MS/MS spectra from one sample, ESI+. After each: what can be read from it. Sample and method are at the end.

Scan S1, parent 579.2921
strong (>30%): 301.1385 [C16H22NaO4+]
medium (5-30%): 302.1423 577.2740
Annotation: Composition C32H44NaO8+; not identified further. Confidence 0.91. RT 7.6 min.

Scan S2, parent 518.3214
strong (>30%): 146.9836 [C4H4O4P+] 184.0723 313.2704 459.2469 [C21H41NaO7P+ loss of C3H9N]
medium (5-30%): 104.1076 [C5H14NO+] 109.1010 [C8H13+] 124.9987 299.1321 460.2446 [C20H40NNaO7P+ loss of C4H10] 518.3175 [precursor]
Annotation: Composition C24H50NNaO7P+; not identified further. Likely class: Glycerophospholipids. Confidence 1.00. RT 5.9 min.

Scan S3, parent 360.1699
strong (>30%): 245.1086 [C14H14FN2O+ loss of C5H9NO2] 316.1794 [C18H23FN3O+ loss of CO2] 360.1688 [precursor]
medium (5-30%): 203.0629 204.0683 [C11H9FN2O+•] 231.0911 246.1089 314.1660 [C18H21FN3O+ loss of CH2O2] 317.1809
weak (<5%): 342.1594 [C19H21FN3O2+ loss of H2O]
Annotation: Level 3: C19H22FN3O3 | [M+H]+ | Enrofloxacin or isomer | CCN1CCN(c2cc3c(cc2F)c(=O)c(C(=O)O)cn3C2CC2)CC1 The isomer Grepafloxacin (Cc1c(F)c(N2CCNC(C)C2)cc2c1c(=O)c(C(=O)O)cn2C1CC1) fits about as well. Class: Organoheterocyclic compounds > Quinolines and derivatives. RT 2.9 min.

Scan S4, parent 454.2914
strong (>30%): 313.2719 [C19H37O3+ loss of C2H8NO4P]
medium (5-30%): 282.2756 283.2848 314.2733
weak (<5%): 95.0876 109.1007 [C8H13+]
Annotation: lysophosphatidylethanolamine; LPE 16:0; C21H44NO7P; [M+H]+. RT 5.9 min.

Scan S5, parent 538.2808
strong (>30%): 148.0037 [C2H7NNaO3S+] 502.2575
medium (5-30%): 413.2625 [C24H38NaO4+ loss of C2H7NO3S] 484.2526 503.2602 504.2557 518.2232 520.2714 [C26H43NNaO6S+ loss of H2O] 521.2751 538.2744 [precursor]
Annotation: Composition C26H45NNaO7S+; not identified further. Confidence 1.00. RT 4.3 min.

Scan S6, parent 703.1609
strong (>30%): 184.0727 [C5H15NO4P+] 363.0729
medium (5-30%): 185.0740 364.0781 365.1332
Annotation: Formula only (level 4): ion C21H40N2O20PS+; adduct uncertain. RT 6.3 min.

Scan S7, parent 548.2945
strong (>30%): 104.1089 184.0708 207.9963 [C3H8NNaO6P+] 461.2646 487.2807 [C23H45NaO7P+ loss of CH3NO2]
medium (5-30%): 176.9902 195.0043 341.3000 443.2541 488.2768 [C24H43NO7P+ loss of H5NaO2]
Annotation: Composition C24H48NNaO9P+; not identified further. Confidence 1.00. RT 6.6 min.

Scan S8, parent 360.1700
strong (>30%): 245.1073 316.1802 [C18H23FN3O+ loss of CO2] 360.1689 [precursor]
medium (5-30%): 203.0616 [C11H8FN2O+ loss of C8H15NO2] 204.0695 [C11H9FN2O+•] 231.0918 246.1131 314.1642 [C18H21FN3O+ loss of CH2O2] 317.1816 342.1609 [C19H21FN3O2+ loss of H2O]
Annotation: C19H22FN3O3, [M+H]+: Enrofloxacin or an isomer (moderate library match). CCN1CCN(c2cc3c(cc2F)c(=O)c(C(=O)O)cn3C2CC2)CC1. (Quinolines and derivatives). RT 3.0 min.

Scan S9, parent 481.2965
strong (>30%): 145.1010 [C11H13+] 147.1165 [C11H15+] 159.1171 [C12H15+] 173.1319 [C13H17+] 213.1607 215.1777 [C16H23+] 255.2122 [C16H31S+] 257.2247 [C19H29+] 365.3171 383.3297 [C27H43O+ loss of H2O4S]
Annotation: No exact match. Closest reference: CARP toxin, CC(CCCC(CO)COS(=O)(=O)O)C1CCC2C3C(O)CC4CC(O)CCC4(C)C3CC(O)C12C ([M+H-H2O]+ 515.3037), shifted by -34.0055 (-H2O2). Ion formula C27H45O5S+. The formula is firmer than the structure. RT 5.5 min.

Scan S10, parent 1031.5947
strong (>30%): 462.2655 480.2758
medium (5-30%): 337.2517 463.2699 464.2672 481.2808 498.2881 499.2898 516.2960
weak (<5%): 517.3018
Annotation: Composition C52H91N2O14S2+; not identified further. Likely class: Steroids and steroid derivatives. Confidence 1.00. RT 4.3 min.
Structure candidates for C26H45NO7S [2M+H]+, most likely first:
- Taurocholic acid, CC(CCC(=O)NCCS(=O)(=O)O)C1CCC2C3C(O)CC4CC(O)CCC4(C)C3CC(O)C12C: 30%
- CC1CC(O)CC2CC(O)C3C(CC(O)C4(C)C(C(C)CCC(=O)NCCS(=O)(=O)O)CCC34)C12: 3%
- something else: 67%

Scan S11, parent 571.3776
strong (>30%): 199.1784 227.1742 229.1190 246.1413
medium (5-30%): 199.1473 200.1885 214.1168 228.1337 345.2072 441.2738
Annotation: No annotation. RT 3.7 min.

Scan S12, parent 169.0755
strong (>30%): 169.0746 [precursor]
medium (5-30%): 115.0185 115.0543 [C9H7+ loss of C2H2N2] 140.0280
Annotation: Likely formula C11H8N2 ([M+H]+, ion C11H9N2+). Confidence 0.98. RT 2.5 min.
Structure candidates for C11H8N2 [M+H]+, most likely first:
- Norharman, c1ccc2c(c1)[nH]c1cnccc12: 44%
- Carboline, c1ccc2c(c1)[nH]c1ncccc12: 9%
- something else: 47%

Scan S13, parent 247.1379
strong (>30%): 116.0707 [C5H10NO2+ loss of C4H9N3O2] 175.1202 188.0910 [C8H14NO4+ loss of CH5N3]
medium (5-30%): 118.0860 [C5H12NO2+ loss of C4H7N3O2] 130.0976 [C5H12N3O+ loss of C4H7NO3] 132.0791 142.0853 [C7H12NO2+ loss of C2H7N3O2] 144.1066 158.0937 176.1201
Annotation: Likely formula C9H18N4O4 ([M+H]+, ion C9H19N4O4+). Likely class: Carboxylic acids and derivatives. Confidence 0.91. RT 0.4 min.
Structure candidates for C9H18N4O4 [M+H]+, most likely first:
- Octopine, CC(NC(CCCNC(=N)N)C(=O)O)C(=O)O: 12%
- CC(O)C(=O)NC(CCCNC(=N)N)C(=O)O (in silico): 8%
- something else: 80%

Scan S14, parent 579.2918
strong (>30%): 301.1384 [C16H22NaO4+] 577.2756
medium (5-30%): 302.1394 355.1861 [C20H28NaO4+]
Annotation: Composition C32H44NaO8+; not identified further. Confidence 0.91. RT 7.7 min.

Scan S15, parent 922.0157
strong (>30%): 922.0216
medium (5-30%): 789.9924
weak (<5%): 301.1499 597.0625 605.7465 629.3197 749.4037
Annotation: No annotation. RT 3.2 min.

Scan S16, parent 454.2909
strong (>30%): 313.2699
medium (5-30%): 97.0994 109.1008 [C8H13+] 137.1290 239.2361 [C16H31O+] 282.2742 299.1213 311.2556 [C19H35O3+ loss of C2H10NO4P] 313.2028 314.2709
Annotation: Level 3: LPE 16:0 | C21H44NO7P | [M+H]+. RT 5.8 min.

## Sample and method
Source given for the study: animalia
Mass spectrometer: maXis
Preparation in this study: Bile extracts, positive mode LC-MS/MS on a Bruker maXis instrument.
Method: positive mode LC-MS/MS, maXis
Material: bile
Dataset: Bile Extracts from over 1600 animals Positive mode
